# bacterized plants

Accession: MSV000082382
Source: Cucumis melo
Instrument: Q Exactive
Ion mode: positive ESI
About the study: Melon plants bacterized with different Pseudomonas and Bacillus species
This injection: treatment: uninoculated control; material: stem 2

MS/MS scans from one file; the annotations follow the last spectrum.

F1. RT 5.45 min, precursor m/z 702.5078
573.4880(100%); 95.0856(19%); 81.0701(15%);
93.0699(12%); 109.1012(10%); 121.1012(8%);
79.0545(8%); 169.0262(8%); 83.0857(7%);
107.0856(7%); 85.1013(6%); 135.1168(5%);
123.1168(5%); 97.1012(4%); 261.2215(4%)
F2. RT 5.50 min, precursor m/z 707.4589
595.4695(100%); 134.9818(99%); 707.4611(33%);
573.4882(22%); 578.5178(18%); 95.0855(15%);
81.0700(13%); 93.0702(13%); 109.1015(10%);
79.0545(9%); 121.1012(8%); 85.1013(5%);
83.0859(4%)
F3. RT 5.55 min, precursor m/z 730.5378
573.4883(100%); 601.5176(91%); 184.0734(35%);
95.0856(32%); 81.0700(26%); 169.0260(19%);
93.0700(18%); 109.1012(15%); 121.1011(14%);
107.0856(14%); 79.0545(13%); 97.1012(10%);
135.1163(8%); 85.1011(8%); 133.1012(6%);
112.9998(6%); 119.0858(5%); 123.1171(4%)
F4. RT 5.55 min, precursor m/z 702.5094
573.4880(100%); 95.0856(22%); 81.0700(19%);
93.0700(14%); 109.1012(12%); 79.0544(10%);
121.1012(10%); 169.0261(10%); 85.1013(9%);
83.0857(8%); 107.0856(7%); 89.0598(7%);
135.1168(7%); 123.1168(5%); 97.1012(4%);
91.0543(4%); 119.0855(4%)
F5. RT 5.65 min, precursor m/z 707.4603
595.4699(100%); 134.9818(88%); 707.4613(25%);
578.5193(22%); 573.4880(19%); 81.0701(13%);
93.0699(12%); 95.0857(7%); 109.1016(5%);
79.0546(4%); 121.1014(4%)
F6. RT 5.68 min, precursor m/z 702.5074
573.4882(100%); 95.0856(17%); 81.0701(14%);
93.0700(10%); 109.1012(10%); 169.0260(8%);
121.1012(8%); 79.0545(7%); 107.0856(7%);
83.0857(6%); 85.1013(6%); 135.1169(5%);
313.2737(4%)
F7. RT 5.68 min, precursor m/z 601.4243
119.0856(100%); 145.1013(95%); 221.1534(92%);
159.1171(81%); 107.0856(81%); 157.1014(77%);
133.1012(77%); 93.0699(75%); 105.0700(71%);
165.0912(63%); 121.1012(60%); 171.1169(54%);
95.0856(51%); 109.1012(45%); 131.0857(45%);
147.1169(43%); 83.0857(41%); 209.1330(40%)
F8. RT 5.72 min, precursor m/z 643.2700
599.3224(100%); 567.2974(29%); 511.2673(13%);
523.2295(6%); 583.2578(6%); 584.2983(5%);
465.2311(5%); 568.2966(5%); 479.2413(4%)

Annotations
F1 (702.5078): The ion is C38H73NO8P+. Class: Glycerophospholipids.
F2 (707.4589): Ion C38H69NaO8P+, likely [M+Na]+ of C38H69O8P; structure open. Class: Glycerophospholipids.
Chance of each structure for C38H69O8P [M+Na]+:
- CCC=CCC=CCC=CCCCCCCCC(=O)OC(COC(=O)CCCCCCCCCCCCCCC)COP(=O)(O)OC: 30%
- CCC=CCC=CCC=CCCCCCCCC(=O)OCC(COP(=O)(O)OC)OC(=O)CCCCCCCCCCCCCCC (in silico): 4%
- CCCCC=CCC=CCCCCCCCC(=O)OC(COC(=O)CCCCCCCC=CCCCCCCC)COP(=O)(O)OC: 3%
- not listed: 63%
F3 (730.5378): Fragments: 601.5176 C39H69O4+, 573.4883 C37H65O4+. The ion is C40H77NO8P+. Class: Glycerophospholipids. Estimated probability 0.95.
F4 (702.5094): Assigned ions: 573.4880 C37H65O4+, 95.0856 C7H11+, 93.0700 C7H9+, 81.0700 C6H9+. The ion is C38H73NO8P+. Class: Glycerophospholipids. Estimated probability 0.99.
F5 (707.4603): Ion C38H69NaO8P+, likely [M+Na]+ of C38H69O8P; structure open. Class: Glycerophospholipids.
Chance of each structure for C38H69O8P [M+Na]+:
- CCC=CCC=CCC=CCCCCCCCC(=O)OC(COC(=O)CCCCCCCCCCCCCCC)COP(=O)(O)OC: 30%
- CCC=CCC=CCC=CCCCCCCCC(=O)OCC(COP(=O)(O)OC)OC(=O)CCCCCCCCCCCCCCC (in silico): 4%
- CCCCC=CCC=CCCCCCCCC(=O)OC(COC(=O)CCCCCCCC=CCCCCCCC)COP(=O)(O)OC: 3%
- not listed: 63%
F6 (702.5074): The ion is C38H73NO8P+. Class: Glycerophospholipids.
F7 (601.4243): Main product ions: 221.1534 C14H21O2+, 159.1171 C12H15+, 145.1013 C11H13+, 119.0856 C9H11+. The ion is C40H57O4+. Class: Prenol lipids. Estimated probability 0.99.
F8 (643.2700): No annotation.
